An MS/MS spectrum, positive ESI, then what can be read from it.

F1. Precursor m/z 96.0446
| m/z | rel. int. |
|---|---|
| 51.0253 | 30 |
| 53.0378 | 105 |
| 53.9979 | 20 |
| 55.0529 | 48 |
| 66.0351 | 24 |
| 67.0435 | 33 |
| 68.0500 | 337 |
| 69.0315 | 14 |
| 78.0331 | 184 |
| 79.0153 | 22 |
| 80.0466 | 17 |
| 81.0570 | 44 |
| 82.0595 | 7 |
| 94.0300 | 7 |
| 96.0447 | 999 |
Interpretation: Likely formula C5H5NO ([M+H]+, ion C5H6NO+). (p = 0.93). Retention 0.4 min.
Structure candidates for C5H5NO [M+H]+, most likely first: 3-hydroxypyridine, Oc1cccnc1 (0.22) | 4-Pyridinol, O=c1cc[nH]cc1 (0.11) | 2-Pyridone, O=c1cccc[nH]1 (0.05) | something else (0.62)
Annotated peaks: m/z 53.0378 C4H5+ | m/z 53.9979 C2NO+ | m/z 66.0351 C4H4N+ | m/z 68.0500 C4H6N+ | m/z 78.0331 C5H4N+ | m/z 96.0447 C5H6NO+ precursor

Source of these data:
Sample origin: Antarctic bacteria
MS platform: Agilent QTOF
Title: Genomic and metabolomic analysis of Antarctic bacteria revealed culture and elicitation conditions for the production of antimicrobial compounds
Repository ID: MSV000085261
